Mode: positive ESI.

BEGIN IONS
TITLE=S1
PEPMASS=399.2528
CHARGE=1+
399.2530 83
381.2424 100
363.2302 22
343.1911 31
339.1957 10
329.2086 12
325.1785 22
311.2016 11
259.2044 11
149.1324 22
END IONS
Ion formula C25H35O4+; adduct and structure open. It comes off at 7.4 min.
Fragment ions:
m/z 149.1324 C11H17+
m/z 311.2016 C21H27O2+ (loss of C4H8O2)
m/z 325.1785 C21H25O3+ (loss of C4H10O)
m/z 339.1957 C22H27O3+ (loss of C3H8O)
m/z 343.1911 C21H27O4+ (loss of C4H8)
m/z 363.2302 C25H31O2+ (loss of 2 H2O)
m/z 381.2424 C25H33O3+ (loss of H2O)
m/z 399.2530 precursor

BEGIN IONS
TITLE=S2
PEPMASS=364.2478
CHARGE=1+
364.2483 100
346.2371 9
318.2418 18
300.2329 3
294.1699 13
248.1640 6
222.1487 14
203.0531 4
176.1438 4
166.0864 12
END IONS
Likely formula C21H33NO4 ([M+H]+, ion C21H34NO4+). Class: Carboxylic acids and derivatives. It comes off at 6.8 min.
Fragment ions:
m/z 166.0864 C9H12NO2+
m/z 176.1438 C12H18N+
m/z 222.1487 C13H20NO2+
m/z 248.1640 C15H22NO2+
m/z 294.1699 C16H24NO4+ (loss of C5H10)
m/z 300.2329 C20H30NO+ (loss of CH2O2 + H2O)
m/z 318.2418 C20H32NO2+ (loss of CH2O2)
m/z 346.2371 C21H32NO3+ (loss of H2O)
m/z 364.2483 precursor

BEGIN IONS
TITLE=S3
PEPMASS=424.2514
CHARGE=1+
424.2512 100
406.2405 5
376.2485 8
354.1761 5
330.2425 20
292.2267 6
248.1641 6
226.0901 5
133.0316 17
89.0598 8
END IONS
Ion formula C23H38NO4S+; adduct and structure open. It comes off at 7.2 min.
Fragment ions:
m/z 133.0316 C5H9O2S+
m/z 226.0901 C11H16NO2S+
m/z 248.1641 C15H22NO2+
m/z 292.2267 C18H30NO2+
m/z 330.2425 C21H32NO2+ (loss of C2H6O2S)
m/z 376.2485 C22H34NO4+ (loss of CH4S)
m/z 406.2405 C23H36NO3S+ (loss of H2O)
m/z 424.2512 precursor

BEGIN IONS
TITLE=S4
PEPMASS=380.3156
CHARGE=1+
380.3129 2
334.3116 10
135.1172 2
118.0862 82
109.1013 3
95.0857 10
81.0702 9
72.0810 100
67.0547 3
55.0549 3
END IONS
Likely formula C23H41NO3 ([M+H]+, ion C23H42NO3+). It comes off at 7.7 min.
Fragment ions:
m/z 72.0810 C4H10N+
m/z 81.0702 C6H9+
m/z 95.0857 C7H11+
m/z 118.0862 C5H12NO2+
m/z 380.3129 precursor

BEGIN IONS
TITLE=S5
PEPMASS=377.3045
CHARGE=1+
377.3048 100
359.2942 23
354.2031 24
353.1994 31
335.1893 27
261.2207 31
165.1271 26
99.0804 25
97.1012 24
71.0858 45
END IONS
Ion formula C24H41O3+; adduct and structure open. It comes off at 6.9 min.
Fragment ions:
m/z 71.0858 C5H11+
m/z 97.1012 C7H13+
m/z 99.0804 C6H11O+
m/z 165.1271 C11H17O+
m/z 261.2207 C18H29O+
m/z 359.2942 C24H39O2+ (loss of H2O)
m/z 377.3048 precursor

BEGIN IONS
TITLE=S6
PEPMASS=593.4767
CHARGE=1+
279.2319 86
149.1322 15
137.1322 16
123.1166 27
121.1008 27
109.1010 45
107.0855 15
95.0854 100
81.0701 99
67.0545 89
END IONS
Ion formula C36H65O6+; adduct and structure open. It comes off at 6.9 min.
Fragment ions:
m/z 67.0545 C5H7+
m/z 81.0701 C6H9+
m/z 95.0854 C7H11+
m/z 107.0855 C8H11+
m/z 109.1010 C8H13+
m/z 121.1008 C9H13+
m/z 123.1166 C9H15+
m/z 137.1322 C10H17+
m/z 149.1322 C11H17+
m/z 279.2319 C18H31O2+

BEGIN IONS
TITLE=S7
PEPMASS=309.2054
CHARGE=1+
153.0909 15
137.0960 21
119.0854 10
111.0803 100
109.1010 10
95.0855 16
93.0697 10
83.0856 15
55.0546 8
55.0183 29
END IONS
Ion formula C18H29O4+; adduct and structure open. It comes off at 6.8 min.
Fragment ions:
m/z 55.0183 C3H3O+
m/z 55.0546 C4H7+
m/z 83.0856 C6H11+
m/z 93.0697 C7H9+
m/z 95.0855 C7H11+
m/z 109.1010 C8H13+
m/z 111.0803 C7H11O+
m/z 119.0854 C9H11+
m/z 137.0960 C9H13O+
m/z 153.0909 C9H13O2+

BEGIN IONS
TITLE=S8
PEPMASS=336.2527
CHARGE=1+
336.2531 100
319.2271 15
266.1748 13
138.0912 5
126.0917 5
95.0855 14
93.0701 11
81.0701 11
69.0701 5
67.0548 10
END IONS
Ion formula C20H34NO3+; adduct and structure open. It comes off at 7.0 min.
Fragment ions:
m/z 67.0548 C5H7+
m/z 69.0701 C5H9+
m/z 81.0701 C6H9+
m/z 93.0701 C7H9+
m/z 95.0855 C7H11+
m/z 126.0917 C7H12NO+
m/z 138.0912 C8H12NO+
m/z 266.1748 C15H24NO3+ (loss of C5H10)
m/z 319.2271 C20H31O3+ (loss of NH3)
m/z 336.2531 precursor

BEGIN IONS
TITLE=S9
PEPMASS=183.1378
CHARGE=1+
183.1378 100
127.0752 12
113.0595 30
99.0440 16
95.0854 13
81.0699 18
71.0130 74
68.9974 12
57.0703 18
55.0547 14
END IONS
Ion formula C11H19O2+; adduct and structure open. It comes off at 6.9 min.
Fragment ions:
m/z 55.0547 C4H7+
m/z 57.0703 C4H9+
m/z 68.9974 C3HO2+
m/z 71.0130 C3H3O2+
m/z 81.0699 C6H9+
m/z 95.0854 C7H11+ (loss of C4H8O2)
m/z 99.0440 C5H7O2+ (loss of C6H12)
m/z 113.0595 C6H9O2+ (loss of C5H10)
m/z 127.0752 C7H11O2+ (loss of C4H8)
m/z 183.1378 precursor

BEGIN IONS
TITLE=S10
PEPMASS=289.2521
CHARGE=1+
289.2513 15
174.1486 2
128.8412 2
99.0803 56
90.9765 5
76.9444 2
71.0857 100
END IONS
Ion formula C20H33O+; adduct and structure open. It comes off at 7.6 min.
Fragment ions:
m/z 71.0857 C5H11+
m/z 99.0803 C6H11O+
m/z 289.2513 precursor

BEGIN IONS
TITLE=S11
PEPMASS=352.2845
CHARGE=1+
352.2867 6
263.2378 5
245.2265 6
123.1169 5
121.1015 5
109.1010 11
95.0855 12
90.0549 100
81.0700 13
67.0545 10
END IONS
C21H37NO3, seen as [M+H]+: FA 18:2 amide of alanine. The chain is known only by its carbons and double bonds. It comes off at 7.2 min.
Fragment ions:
m/z 67.0545 C5H7+
m/z 81.0700 C6H9+
m/z 90.0549 C3H8NO2+
m/z 95.0855 C7H11+
m/z 109.1010 C8H13+
m/z 121.1015 C9H13+
m/z 123.1169 C9H15+
m/z 245.2265 C18H29+
m/z 263.2378 C18H31O+ (loss of C3H7NO2)
m/z 352.2867 precursor

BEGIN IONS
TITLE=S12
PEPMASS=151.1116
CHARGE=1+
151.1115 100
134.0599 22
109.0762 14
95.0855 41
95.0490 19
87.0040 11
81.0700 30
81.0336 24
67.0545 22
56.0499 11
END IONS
Ion formula C10H15O+; adduct and structure open. Possibly formed in the source. It comes off at 7.0 min.
Fragment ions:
m/z 67.0545 C5H7+ (loss of C5H8O)
m/z 81.0336 C5H5O+ (loss of C5H10)
m/z 81.0700 C6H9+ (loss of C4H6O)
m/z 95.0490 C6H7O+ (loss of C4H8)
m/z 95.0855 C7H11+ (loss of C3H4O)
m/z 151.1115 precursor

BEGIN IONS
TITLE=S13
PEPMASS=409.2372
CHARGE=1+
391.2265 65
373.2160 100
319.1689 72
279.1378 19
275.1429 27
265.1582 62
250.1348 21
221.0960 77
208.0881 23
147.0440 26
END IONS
Ion formula probably C26H33O4+. It comes off at 7.1 min.
Fragment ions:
m/z 147.0440 C9H7O2+
m/z 208.0881 C15H12O+•
m/z 221.0960 C16H13O+
m/z 250.1348 C18H18O+•
m/z 265.1582 C19H21O+
m/z 275.1429 C20H19O+
m/z 279.1378 C19H19O2+
m/z 319.1689 C22H23O2+ (loss of C4H10O2)
m/z 373.2160 C26H29O2+ (loss of 2 H2O)
m/z 391.2265 C26H31O3+ (loss of H2O)

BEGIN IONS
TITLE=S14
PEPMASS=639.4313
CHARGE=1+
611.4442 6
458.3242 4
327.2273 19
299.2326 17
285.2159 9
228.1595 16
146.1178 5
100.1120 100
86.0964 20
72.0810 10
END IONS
Likely formula C33H58N4O8 ([M+H]+, ion C33H59N4O8+). Class: Peptidomimetics. It comes off at 7.5 min.
Fragment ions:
m/z 72.0810 C4H10N+
m/z 86.0964 C5H12N+
m/z 100.1120 C6H14N+
m/z 146.1178 C7H16NO2+
m/z 228.1595 C12H22NO3+
m/z 299.2326 C16H31N2O3+
m/z 327.2273 C17H31N2O4+
Chance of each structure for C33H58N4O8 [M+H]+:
Sporidesmolide-I, CC(C)CC1N=C(O)C(C(C)C)N=C(O)C(C(C)C)OC(=O)C(CC(C)C)N(C)C(=O)C(C(C)C)N=C(O)C(C(C)C)OC1=O, p=30%
CC(C)CC1NC(=O)C(C(C)C)NC(=O)CC(C)COC(=O)C(CC(C)C)N(C)C(=O)C(C(C)C)NC(=O)C(C(C)C)OC1=O, p=15%
something else, p=55%

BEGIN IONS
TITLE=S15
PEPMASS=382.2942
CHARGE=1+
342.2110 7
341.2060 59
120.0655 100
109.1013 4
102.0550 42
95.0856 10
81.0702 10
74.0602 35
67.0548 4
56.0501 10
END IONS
Ion formula C22H40NO4+; adduct and structure open. It comes off at 6.9 min.
Fragment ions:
m/z 56.0501 C3H6N+
m/z 74.0602 C3H8NO+
m/z 81.0702 C6H9+
m/z 95.0856 C7H11+
m/z 102.0550 C4H8NO2+
m/z 120.0655 C4H10NO3+

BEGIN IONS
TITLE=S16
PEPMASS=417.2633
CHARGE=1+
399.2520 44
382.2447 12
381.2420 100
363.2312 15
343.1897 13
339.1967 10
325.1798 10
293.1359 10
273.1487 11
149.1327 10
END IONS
Ion formula C25H37O5+; adduct and structure open. It comes off at 7.5 min.
Fragment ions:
m/z 149.1327 C11H17+
m/z 273.1487 C17H21O3+
m/z 343.1897 C21H27O4+ (loss of C4H10O)
m/z 363.2312 C25H31O2+ (loss of 3 H2O)
m/z 381.2420 C25H33O3+ (loss of 2 H2O)
m/z 399.2520 C25H35O4+ (loss of H2O)

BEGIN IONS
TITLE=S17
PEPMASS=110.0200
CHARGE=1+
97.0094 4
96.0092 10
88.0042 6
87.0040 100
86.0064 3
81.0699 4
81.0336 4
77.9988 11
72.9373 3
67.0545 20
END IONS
Not annotated. It comes off at 7.5 min.

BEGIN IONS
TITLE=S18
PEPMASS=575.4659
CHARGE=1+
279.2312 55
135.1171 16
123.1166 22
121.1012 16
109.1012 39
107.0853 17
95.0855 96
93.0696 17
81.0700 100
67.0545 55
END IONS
Ion formula C36H63O5+; adduct and structure open. Another ion of the same compound would help confirm this. It comes off at 6.9 min.
Fragment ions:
m/z 67.0545 C5H7+
m/z 81.0700 C6H9+
m/z 93.0696 C7H9+
m/z 95.0855 C7H11+
m/z 107.0853 C8H11+
m/z 109.1012 C8H13+
m/z 121.1012 C9H13+
m/z 123.1166 C9H15+
m/z 135.1171 C10H15+
m/z 279.2312 C18H31O2+

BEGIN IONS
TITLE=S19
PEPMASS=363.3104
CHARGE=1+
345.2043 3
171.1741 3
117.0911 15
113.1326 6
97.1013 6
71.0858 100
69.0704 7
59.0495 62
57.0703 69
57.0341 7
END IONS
Likely formula C20H42O5 ([M+H]+, ion C20H43O5+). It comes off at 7.1 min.
Fragment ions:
m/z 57.0341 C3H5O+
m/z 57.0703 C4H9+
m/z 59.0495 C3H7O+
m/z 69.0704 C5H9+
m/z 71.0858 C5H11+
m/z 97.1013 C7H13+
m/z 113.1326 C8H17+
m/z 117.0911 C6H13O2+
Chance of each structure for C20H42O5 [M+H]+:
CCCCC(CC)COCC(C)OCC(C)OCC(C)OCC(C)O, p=17%
CCCCCCCCOCC(C)OCC(C)OCC(C)OCC(C)O, p=14%
3,6,9,12-Tetraoxatetracosan-1-ol, CCCCCCCCCCCCOCCOCCOCCOCCO, p=7%
2-[2-[2-(2-octoxypropoxy)propoxy]propoxy]propan-1-ol, CCCCCCCCOC(C)COC(C)COC(C)COC(C)CO, p=4%
CCCCC(CC)COC(C)COC(C)COC(C)COC(C)CO, p=3%
something else, p=55%

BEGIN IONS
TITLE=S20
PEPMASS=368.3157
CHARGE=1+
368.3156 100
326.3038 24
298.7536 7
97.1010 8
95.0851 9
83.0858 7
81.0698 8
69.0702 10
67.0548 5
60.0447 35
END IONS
Ion formula C22H42NO3+; adduct and structure open. It comes off at 7.9 min.
Fragment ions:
m/z 60.0447 C2H6NO+
m/z 67.0548 C5H7+
m/z 69.0702 C5H9+
m/z 81.0698 C6H9+
m/z 83.0858 C6H11+
m/z 95.0851 C7H11+
m/z 97.1010 C7H13+
m/z 368.3156 precursor

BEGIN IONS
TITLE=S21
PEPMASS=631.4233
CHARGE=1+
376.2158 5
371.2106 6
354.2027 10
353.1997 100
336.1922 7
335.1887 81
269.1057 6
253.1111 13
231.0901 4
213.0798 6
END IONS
No annotation. It comes off at 6.9 min.

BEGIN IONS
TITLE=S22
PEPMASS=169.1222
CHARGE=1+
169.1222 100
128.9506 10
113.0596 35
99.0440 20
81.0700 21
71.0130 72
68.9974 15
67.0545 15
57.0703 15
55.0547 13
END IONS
Ion formula C10H17O2+; adduct and structure open. It comes off at 6.8 min.
Fragment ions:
m/z 55.0547 C4H7+
m/z 57.0703 C4H9+
m/z 67.0545 C5H7+
m/z 68.9974 C3HO2+
m/z 71.0130 C3H3O2+ (loss of C7H14)
m/z 81.0700 C6H9+ (loss of C4H8O2)
m/z 99.0440 C5H7O2+ (loss of C5H10)
m/z 113.0596 C6H9O2+ (loss of C4H8)
m/z 169.1222 precursor

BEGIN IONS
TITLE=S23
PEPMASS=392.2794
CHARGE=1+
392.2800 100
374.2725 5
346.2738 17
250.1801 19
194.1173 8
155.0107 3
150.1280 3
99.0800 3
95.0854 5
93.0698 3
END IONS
Ion formula C23H38NO4+; adduct and structure open. It comes off at 7.3 min.
Fragment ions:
m/z 93.0698 C7H9+
m/z 95.0854 C7H11+
m/z 99.0800 C6H11O+
m/z 150.1280 C10H16N+
m/z 194.1173 C11H16NO2+
m/z 250.1801 C15H24NO2+
m/z 346.2738 C22H36NO2+ (loss of CH2O2)
m/z 392.2800 precursor

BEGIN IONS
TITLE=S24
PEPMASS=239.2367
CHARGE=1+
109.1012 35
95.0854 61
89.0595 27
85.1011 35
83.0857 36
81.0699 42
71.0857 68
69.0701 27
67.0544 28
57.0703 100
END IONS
Ion formula C16H31O+; adduct and structure open. It comes off at 7.8 min.
Fragment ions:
m/z 57.0703 C4H9+
m/z 67.0544 C5H7+
m/z 69.0701 C5H9+
m/z 71.0857 C5H11+
m/z 81.0699 C6H9+
m/z 83.0857 C6H11+
m/z 85.1011 C6H13+
m/z 95.0854 C7H11+
m/z 109.1012 C8H13+

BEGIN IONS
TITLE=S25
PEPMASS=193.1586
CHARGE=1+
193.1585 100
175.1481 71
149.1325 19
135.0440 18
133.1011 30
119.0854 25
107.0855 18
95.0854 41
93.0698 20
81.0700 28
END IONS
Level 3: related to the [M+H-2H2O]+ ion of 12-Hydroxy lauric acid, O=C(O)CCCCCCCCCCCO, with +C (+12.0000 Da). That gives C13H21O+. It comes off at 7.9 min.
Fragment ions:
m/z 81.0700 C6H9+
m/z 93.0698 C7H9+
m/z 95.0854 C7H11+ (loss of C6H10O)
m/z 107.0855 C8H11+ (loss of C5H10O)
m/z 119.0854 C9H11+ (loss of C4H10O)
m/z 133.1011 C10H13+ (loss of C3H8O)
m/z 149.1325 C11H17+ (loss of C2H4O)
m/z 175.1481 C13H19+ (loss of H2O)
m/z 193.1585 precursor

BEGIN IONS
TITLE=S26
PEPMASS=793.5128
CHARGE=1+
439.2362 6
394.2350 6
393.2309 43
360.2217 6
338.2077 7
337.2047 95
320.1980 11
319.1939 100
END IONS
Not annotated. It comes off at 7.4 min.

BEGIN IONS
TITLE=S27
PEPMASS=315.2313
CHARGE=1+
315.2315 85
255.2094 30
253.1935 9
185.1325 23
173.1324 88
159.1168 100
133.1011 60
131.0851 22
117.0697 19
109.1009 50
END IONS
Ion formula C21H31O2+; adduct and structure open. It comes off at 8.1 min.
Fragment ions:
m/z 109.1009 C8H13+
m/z 117.0697 C9H9+
m/z 131.0851 C10H11+
m/z 133.1011 C10H13+
m/z 159.1168 C12H15+
m/z 173.1324 C13H17+
m/z 185.1325 C14H17+
m/z 315.2315 precursor

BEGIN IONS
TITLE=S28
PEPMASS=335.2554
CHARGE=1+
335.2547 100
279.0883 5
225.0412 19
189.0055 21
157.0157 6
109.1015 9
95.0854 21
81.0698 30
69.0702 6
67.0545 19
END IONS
Ion formula C19H36NaO3+; adduct and structure open. Another ion of the same compound would help confirm this. It comes off at 7.6 min.
Fragment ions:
m/z 67.0545 C5H7+
m/z 69.0702 C5H9+
m/z 81.0698 C6H9+
m/z 95.0854 C7H11+
m/z 109.1015 C8H13+
m/z 335.2547 precursor

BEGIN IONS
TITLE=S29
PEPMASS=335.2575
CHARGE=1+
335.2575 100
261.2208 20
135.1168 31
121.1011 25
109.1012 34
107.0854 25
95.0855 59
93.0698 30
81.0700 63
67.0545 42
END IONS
Ion formula C21H35O3+; adduct and structure open. It comes off at 7.0 min.
Fragment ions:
m/z 67.0545 C5H7+
m/z 81.0700 C6H9+
m/z 93.0698 C7H9+
m/z 95.0855 C7H11+
m/z 107.0854 C8H11+
m/z 109.1012 C8H13+
m/z 121.1011 C9H13+
m/z 135.1168 C10H15+
m/z 261.2208 C18H29O+ (loss of C3H6O2)
m/z 335.2575 precursor

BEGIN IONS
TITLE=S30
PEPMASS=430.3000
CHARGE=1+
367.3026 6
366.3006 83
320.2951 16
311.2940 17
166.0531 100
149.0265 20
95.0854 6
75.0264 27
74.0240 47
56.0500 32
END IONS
Likely formula C23H43NO4S ([M+H]+, ion C23H44NO4S+). Class: Carboxylic acids and derivatives. It comes off at 7.0 min.
Fragment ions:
m/z 56.0500 C3H6N+
m/z 74.0240 C2H4NO2+
m/z 75.0264 C3H7S+
m/z 95.0854 C7H11+
m/z 149.0265 C5H9O3S+
m/z 166.0531 C5H12NO3S+
m/z 311.2940 C20H39O2+
m/z 320.2951 C21H38NO+
m/z 366.3006 C22H40NO3+ (loss of CH4OS)

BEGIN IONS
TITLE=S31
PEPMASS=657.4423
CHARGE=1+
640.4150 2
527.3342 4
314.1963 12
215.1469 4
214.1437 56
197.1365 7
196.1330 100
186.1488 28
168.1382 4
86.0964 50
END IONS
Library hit: Enniatin B; C33H57N3O9; [M+NH4]+; CC(C)C1OC(=O)C(C(C)C)N(C)C(=O)C(C(C)C)OC(=O)C(C(C)C)N(C)C(=O)C(C(C)C)OC(=O)C(C(C)C)N(C)C1=O. Compound class: Organic acids and derivatives > Peptidomimetics. It comes off at 7.2 min.
Fragment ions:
m/z 86.0964 C5H12N+
m/z 168.1382 C10H18NO+
m/z 186.1488 C10H20NO2+
m/z 196.1330 C11H18NO2+
m/z 214.1437 C11H20NO3+
m/z 314.1963 C16H28NO5+

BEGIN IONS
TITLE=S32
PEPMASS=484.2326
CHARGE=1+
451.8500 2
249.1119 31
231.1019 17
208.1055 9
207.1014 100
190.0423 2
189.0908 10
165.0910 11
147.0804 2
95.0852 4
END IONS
Unknown. It comes off at 7.0 min.

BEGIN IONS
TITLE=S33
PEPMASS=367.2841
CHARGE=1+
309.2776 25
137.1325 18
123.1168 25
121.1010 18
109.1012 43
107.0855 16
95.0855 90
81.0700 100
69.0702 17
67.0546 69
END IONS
Ion formula C22H39O4+; adduct and structure open. Class: Fatty Acyls. It comes off at 7.4 min.
Fragment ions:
m/z 67.0546 C5H7+
m/z 69.0702 C5H9+
m/z 81.0700 C6H9+
m/z 95.0855 C7H11+
m/z 107.0855 C8H11+
m/z 109.1012 C8H13+
m/z 121.1010 C9H13+
m/z 123.1168 C9H15+
m/z 137.1325 C10H17+
m/z 309.2776 C20H37O2+ (loss of C2H2O2)

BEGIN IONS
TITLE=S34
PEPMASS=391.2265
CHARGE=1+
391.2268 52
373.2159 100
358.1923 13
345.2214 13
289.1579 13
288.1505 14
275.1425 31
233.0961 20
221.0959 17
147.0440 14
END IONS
Ion formula probably C26H31O3+. It comes off at 7.1 min.
Fragment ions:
m/z 147.0440 C9H7O2+
m/z 221.0959 C16H13O+
m/z 233.0961 C17H13O+
m/z 275.1425 C20H19O+
m/z 288.1505 C21H20O+•
m/z 289.1579 C21H21O+
m/z 345.2214 C25H29O+ (loss of CH2O2)
m/z 358.1923 C25H26O2+•
m/z 373.2159 C26H29O2+ (loss of H2O)
m/z 391.2268 precursor

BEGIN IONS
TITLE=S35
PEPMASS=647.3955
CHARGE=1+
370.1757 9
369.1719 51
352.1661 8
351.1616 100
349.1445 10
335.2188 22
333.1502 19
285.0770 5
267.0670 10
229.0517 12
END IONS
No confident match or formula. It comes off at 6.9 min.

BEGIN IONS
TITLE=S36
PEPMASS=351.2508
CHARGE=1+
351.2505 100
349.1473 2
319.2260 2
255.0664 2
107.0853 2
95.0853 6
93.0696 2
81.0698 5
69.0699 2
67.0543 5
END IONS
Ion formula C19H36NaO4+; adduct and structure open. Another ion of the same compound would help confirm this. It comes off at 6.8 min.
Fragment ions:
m/z 67.0543 C5H7+
m/z 69.0699 C5H9+
m/z 81.0698 C6H9+
m/z 93.0696 C7H9+
m/z 95.0853 C7H11+
m/z 107.0853 C8H11+
m/z 351.2505 precursor

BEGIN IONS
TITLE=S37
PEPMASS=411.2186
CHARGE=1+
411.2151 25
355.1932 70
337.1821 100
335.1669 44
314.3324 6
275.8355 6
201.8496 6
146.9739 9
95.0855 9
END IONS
Not annotated. It comes off at 8.0 min.

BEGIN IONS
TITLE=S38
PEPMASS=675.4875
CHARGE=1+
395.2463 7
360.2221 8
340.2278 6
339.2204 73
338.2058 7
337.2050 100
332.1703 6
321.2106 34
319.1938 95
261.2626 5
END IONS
Unassigned. It comes off at 7.9 min.

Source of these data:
Source given for the study: C57BL/6N
Instrument: Q Exactive
Method: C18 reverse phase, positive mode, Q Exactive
Material: control food
Time: pre sleep deprivation
Extract: methanol-water (1:1)
Latitude and longitude as deposited: 42.06 N, 87.67 W
Title: ONR Primary - Stool
